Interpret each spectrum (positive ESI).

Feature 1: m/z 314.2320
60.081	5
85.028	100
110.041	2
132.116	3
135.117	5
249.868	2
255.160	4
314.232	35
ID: Fragments are those of a acylcarnitine. Mass fits CAR 10:1, C17H31NO4, as [M+H]+. RT 262 s.
Fragment ions: 314.232 C17H32NO4+ precursor | 135.117 C10H15+ | 85.028 C4H5O2+ | 60.081 C3H10N+

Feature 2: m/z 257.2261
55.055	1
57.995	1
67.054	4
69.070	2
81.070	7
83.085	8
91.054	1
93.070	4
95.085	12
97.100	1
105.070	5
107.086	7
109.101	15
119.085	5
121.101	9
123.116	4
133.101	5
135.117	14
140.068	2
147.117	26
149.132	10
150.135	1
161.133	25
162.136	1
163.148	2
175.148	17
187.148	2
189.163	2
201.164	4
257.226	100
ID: Ion formula C19H29+; adduct and structure open. Confidence 1.00. RT 267 s.
Fragment ions: 257.226 C19H29+ precursor | 201.164 C15H21+ | 189.163 C14H21+ | 187.148 C14H19+ | 175.148 C13H19+ | 163.148 C12H19+ | 161.133 C12H17+ | 149.132 C11H17+ | 147.117 C11H15+ | 135.117 C10H15+ | 133.101 C10H13+ | 123.116 C9H15+ | 121.101 C9H13+ | 119.085 C9H11+ | 109.101 C8H13+ | 107.086 C8H11+ | 105.070 C8H9+ | 95.085 C7H11+ | 93.070 C7H9+ | 83.085 C6H11+ | 81.070 C6H9+ | 69.070 C5H9+ | 67.054 C5H7+ | 55.055 C4H7+
Possible structures (probability): 0.17 Androstane-3,17-diol, CC12CCC3C(CCC4CC(O)CCC43C)C1CCC2O as [M+H-2H2O]+ | 0.09 CC12CCCC1C1CC=C3CC(O)CCC3(C)C1CC2 as [M+H-H2O]+ | 0.09 CC12CCCC=C1CCC1C2CCC2(C)C(O)CCC12 as [M+H-H2O]+ | 0.65 something else

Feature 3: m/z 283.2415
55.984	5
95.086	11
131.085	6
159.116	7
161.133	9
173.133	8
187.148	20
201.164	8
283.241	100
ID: Ion formula C21H31+; adduct and structure open. Confidence 1.00. RT 267 s.
Fragment ions: 283.241 C21H31+ precursor | 201.164 C15H21+ | 187.148 C14H19+ | 173.133 C13H17+ | 161.133 C12H17+ | 159.116 C12H15+ | 131.085 C10H11+ | 95.086 C7H11+

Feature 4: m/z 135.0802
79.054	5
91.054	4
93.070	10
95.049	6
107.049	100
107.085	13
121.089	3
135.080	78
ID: Ion formula C9H11O+; adduct and structure open. Confidence 1.00. RT 273 s.
Fragment ions: 135.080 C9H11O+ precursor | 107.085 C8H11+ | 107.049 C7H7O+ | 95.049 C6H7O+ | 93.070 C7H9+ | 79.054 C6H7+

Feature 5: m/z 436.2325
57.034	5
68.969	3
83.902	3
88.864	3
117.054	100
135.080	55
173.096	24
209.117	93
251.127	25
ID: Likely formula C23H30O7 ([M+NH4]+, ion C23H34NO7+). Confidence 1.00. RT 274 s.
Fragment ions: 251.127 C14H19O4+ | 209.117 C12H17O3+ | 173.096 C12H13O+ | 135.080 C9H11O+ | 117.054 C5H9O3+ | 57.034 C3H5O+
Possible structures for C23H30O7 [M+NH4]+ (probability): 0.20 CC(=O)OCC(O)COc1ccc(C(C)(C)c2ccc(OCC(O)CO)cc2)cc1 (in silico) | 0.04 CC(=O)OC(CO)COc1ccc(C(C)(C)c2ccc(OCC(O)CO)cc2)cc1 (in silico) | 0.76 something else

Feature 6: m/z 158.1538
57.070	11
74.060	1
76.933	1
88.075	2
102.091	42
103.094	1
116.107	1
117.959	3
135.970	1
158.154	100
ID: Likely formula C9H19NO ([M+H]+, ion C9H20NO+). Confidence 0.99. RT 275 s.
Fragment ions: 158.154 C9H20NO+ precursor | 102.091 C5H12NO+ | 88.075 C4H10NO+ | 57.070 C4H9+

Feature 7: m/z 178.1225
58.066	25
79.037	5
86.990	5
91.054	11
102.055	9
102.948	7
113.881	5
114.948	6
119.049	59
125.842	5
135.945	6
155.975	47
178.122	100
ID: Ion formula C11H16NO+; adduct and structure open. Confidence 1.00. RT 277 s.
Fragment ions: 178.122 C11H16NO+ precursor | 119.049 C8H7O+ | 91.054 C7H7+ | 58.066 C3H8N+
Possible structures for C11H16NO [M]+ (probability): 0.23 trimethyl(phenacyl)azanium, C[N+](C)(C)CC(=O)c1ccccc1 | 0.18 (3-formylphenyl)methyl-trimethylazanium, C[N+](C)(C)Cc1cccc(C=O)c1 | 0.17 (2-formylphenyl)methyl-trimethylazanium, C[N+](C)(C)Cc1ccccc1C=O | 0.04 (4-formylphenyl)methyl-trimethylazanium, C[N+](C)(C)Cc1ccc(C=O)cc1 | 0.38 something else

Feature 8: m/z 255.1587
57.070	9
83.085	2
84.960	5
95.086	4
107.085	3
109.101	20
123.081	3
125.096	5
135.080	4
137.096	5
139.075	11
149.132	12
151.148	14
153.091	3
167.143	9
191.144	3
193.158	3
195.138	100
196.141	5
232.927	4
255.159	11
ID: Likely formula C14H22O4 ([M+H]+, ion C14H23O4+). Confidence 0.90. RT 286 s.
Fragment ions: 255.159 C14H23O4+ precursor | 195.138 C12H19O2+ | 167.143 C11H19O+ | 151.148 C11H19+ | 149.132 C11H17+ | 139.075 C8H11O2+ | 137.096 C9H13O+ | 135.080 C9H11O+ | 125.096 C8H13O+ | 109.101 C8H13+ | 57.070 C4H9+

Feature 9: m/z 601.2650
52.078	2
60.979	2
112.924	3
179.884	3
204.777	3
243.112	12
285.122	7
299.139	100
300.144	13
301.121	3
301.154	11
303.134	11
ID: Ion formula C33H37N4O7+; adduct and structure open. Class: Tetrapyrroles and derivatives. Confidence 0.95. RT 289 s.
Fragment ions: 303.134 C16H19N2O4+ | 301.154 C17H21N2O3+ | 299.139 C17H19N2O3+ | 285.122 C16H17N2O3+ | 243.112 C14H15N2O2+

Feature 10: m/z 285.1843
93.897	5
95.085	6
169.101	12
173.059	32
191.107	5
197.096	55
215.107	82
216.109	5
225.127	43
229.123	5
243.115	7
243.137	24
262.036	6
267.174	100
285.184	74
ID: Ion formula C19H25O2+; adduct and structure open. Possibly formed in the source. Confidence 0.99. RT 290 s.
Fragment ions: 285.184 C19H25O2+ precursor | 267.174 C19H23O+ | 243.137 C16H19O2+ | 225.127 C16H17O+ | 215.107 C14H15O2+ | 197.096 C14H13O+ | 191.107 C12H15O2+ | 173.059 C11H9O2+ | 169.101 C13H13+ | 95.085 C7H11+

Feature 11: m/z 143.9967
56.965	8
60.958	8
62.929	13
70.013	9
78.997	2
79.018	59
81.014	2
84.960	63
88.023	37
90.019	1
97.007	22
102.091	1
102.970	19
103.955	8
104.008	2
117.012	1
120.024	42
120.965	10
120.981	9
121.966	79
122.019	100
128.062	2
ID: No confident match or formula. RT 291 s.

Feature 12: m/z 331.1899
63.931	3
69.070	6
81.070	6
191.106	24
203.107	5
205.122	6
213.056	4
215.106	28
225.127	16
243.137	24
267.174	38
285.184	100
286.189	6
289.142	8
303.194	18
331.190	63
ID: [M+H]+ of C20H26O4. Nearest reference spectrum carnosol, CC(C)c1cc2c(c(O)c1O)C13CCCC(C)(C)C1CC2OC3=O; the fit is partial, so an isomer is as likely. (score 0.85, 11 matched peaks). RT 291 s.
Fragment ions: 331.190 C20H27O4+ precursor | 289.142 C17H21O4+ | 285.184 C19H25O2+ | 267.174 C19H23O+ | 243.137 C16H19O2+ | 225.127 C16H17O+ | 215.106 C14H15O2+ | 205.122 C13H17O2+ | 203.107 C13H15O2+ | 191.106 C12H15O2+

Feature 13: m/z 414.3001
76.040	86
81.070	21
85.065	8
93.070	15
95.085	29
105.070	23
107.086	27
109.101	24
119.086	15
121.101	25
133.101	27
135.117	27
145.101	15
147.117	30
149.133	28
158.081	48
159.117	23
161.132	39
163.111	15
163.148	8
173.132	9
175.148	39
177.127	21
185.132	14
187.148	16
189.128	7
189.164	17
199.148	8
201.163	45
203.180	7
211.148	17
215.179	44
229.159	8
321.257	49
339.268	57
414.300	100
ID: C26H43NO5, seen as [M+H-2H2O]+. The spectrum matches Glycoursodeoxycholic acid, CC(CCC(=O)NCC(=O)O)C1CCC2C3C(O)CC4CC(O)CCC4(C)C3CCC12C (MSI level 2). RT 300 s.
Fragment ions: 414.300 C26H40NO3+ precursor | 339.268 C24H35O+ | 321.257 C24H33+ | 229.159 C16H21O+ | 215.179 C16H23+ | 211.148 C16H19+ | 203.180 C15H23+ | 201.163 C15H21+ | 199.148 C15H19+ | 189.164 C14H21+ | 189.128 C13H17O+ | 187.148 C14H19+ | 185.132 C14H17+ | 177.127 C12H17O+ | 175.148 C13H19+ | 173.132 C13H17+ | 163.148 C12H19+ | 163.111 C11H15O+ | 161.132 C12H17+ | 159.117 C12H15+ | 158.081 C7H12NO3+ | 149.133 C11H17+ | 147.117 C11H15+ | 145.101 C11H13+ | 135.117 C10H15+ | 133.101 C10H13+ | 121.101 C9H13+ | 119.086 C9H11+ | 109.101 C8H13+ | 107.086 C8H11+ | 105.070 C8H9+ | 95.085 C7H11+ | 93.070 C7H9+ | 85.065 C5H9O+ | 81.070 C6H9+ | 76.040 C2H6NO2+

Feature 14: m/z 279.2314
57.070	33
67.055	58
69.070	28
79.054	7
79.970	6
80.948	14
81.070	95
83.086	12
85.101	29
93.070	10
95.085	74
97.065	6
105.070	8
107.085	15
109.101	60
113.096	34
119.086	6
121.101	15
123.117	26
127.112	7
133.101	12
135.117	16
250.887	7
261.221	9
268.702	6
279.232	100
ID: Ion formula C18H31O2+; adduct and structure open. Confidence 1.00. RT 304 s.
Fragment ions: 279.232 C18H31O2+ precursor | 261.221 C18H29O+ | 135.117 C10H15+ | 133.101 C10H13+ | 127.112 C8H15O+ | 123.117 C9H15+ | 121.101 C9H13+ | 119.086 C9H11+ | 113.096 C7H13O+ | 109.101 C8H13+ | 107.085 C8H11+ | 105.070 C8H9+ | 97.065 C6H9O+ | 95.085 C7H11+ | 93.070 C7H9+ | 85.101 C6H13+ | 83.086 C6H11+ | 81.070 C6H9+ | 79.054 C6H7+ | 69.070 C5H9+ | 67.055 C5H7+ | 57.070 C4H9+

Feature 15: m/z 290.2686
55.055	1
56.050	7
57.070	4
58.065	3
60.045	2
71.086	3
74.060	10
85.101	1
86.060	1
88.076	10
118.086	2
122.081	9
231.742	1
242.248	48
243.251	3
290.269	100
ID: Likely formula C16H35NO3 ([M+H]+, ion C16H36NO3+). Confidence 0.90. RT 305 s.
Fragment ions: 290.269 C16H36NO3+ precursor | 242.248 C15H32NO+ | 122.081 C4H12NO3+ | 118.086 C5H12NO2+ | 88.076 C4H10NO+ | 74.060 C3H8NO+ | 71.086 C5H11+ | 58.065 C3H8N+ | 57.070 C4H9+ | 56.050 C3H6N+
Possible structures for C16H35NO3 [M+H]+ (probability): 0.49 N,N-bis(2-hydroxyethyl)dodecan-1-amine oxide, CCCCCCCCCCCC[N+]([O-])(CCO)CCO | 0.51 something else

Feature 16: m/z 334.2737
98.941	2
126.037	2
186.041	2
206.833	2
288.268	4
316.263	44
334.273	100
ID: Ion formula C21H36NO2+; adduct and structure open. Confidence 0.98. RT 310 s.
Fragment ions: 334.273 C21H36NO2+ precursor | 316.263 C21H34NO+ | 288.268 C20H34N+
Possible structures for C21H35NO2 [M+H]+ (probability): 0.08 CC(O)C1CCC2C3CCC4N(C)C(=O)CCC4(C)C3CCC12C | 0.05 Preubetain H, CC(O)CCCCCCCC1CC(O)C(Cc2ccccc2)N1C | 0.04 Preubetain I, CCC(O)CCCCCCC1CC(O)C(Cc2ccccc2)N1C | 0.83 something else

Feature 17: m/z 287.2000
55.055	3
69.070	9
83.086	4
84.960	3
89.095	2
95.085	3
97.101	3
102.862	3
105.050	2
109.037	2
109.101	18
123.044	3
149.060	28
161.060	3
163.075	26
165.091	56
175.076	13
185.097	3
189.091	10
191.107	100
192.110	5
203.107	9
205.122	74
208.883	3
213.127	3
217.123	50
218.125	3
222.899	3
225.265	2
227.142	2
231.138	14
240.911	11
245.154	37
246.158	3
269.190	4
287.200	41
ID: Ion formula C19H27O2+; adduct and structure open. Confidence 0.99. RT 311 s.
Fragment ions: 287.200 C19H27O2+ precursor | 245.154 C16H21O2+ | 231.138 C15H19O2+ | 217.123 C14H17O2+ | 205.122 C13H17O2+ | 203.107 C13H15O2+ | 191.107 C12H15O2+ | 189.091 C12H13O2+ | 175.076 C11H11O2+ | 165.091 C10H13O2+ | 163.075 C10H11O2+ | 149.060 C9H9O2+ | 109.101 C8H13+ | 83.086 C6H11+ | 69.070 C5H9+

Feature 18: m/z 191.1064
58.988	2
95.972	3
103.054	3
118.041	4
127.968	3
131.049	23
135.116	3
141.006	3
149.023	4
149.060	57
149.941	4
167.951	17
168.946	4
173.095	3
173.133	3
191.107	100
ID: Ion formula C12H15O2+; adduct and structure open. Confidence 1.00. RT 311 s.
Fragment ions: 191.107 C12H15O2+ precursor | 173.095 C12H13O+ | 149.060 C9H9O2+ | 135.116 C10H15+ | 131.049 C9H7O+ | 103.054 C8H7+
Possible structures for C12H14O2 [M+H]+ (probability): 0.45 Propyl cinnamate, CCCOC(=O)C=Cc1ccccc1 | 0.20 Isopropyl cinnamate, CC(C)OC(=O)C=Cc1ccccc1 | 0.35 something else

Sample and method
Source: Homo sapiens
Instrument: Q Exactive
Study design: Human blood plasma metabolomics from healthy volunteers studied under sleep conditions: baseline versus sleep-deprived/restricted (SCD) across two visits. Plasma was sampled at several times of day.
Time: Visit1
Material: blood plasma
Extract: methanol-water (4:1)
Sampling clock time: 11:15
Clinical group: sleep deprivation
Method: C18 positive mode Q Exactive
Title: ONR Primary - Human-Plasma
Repository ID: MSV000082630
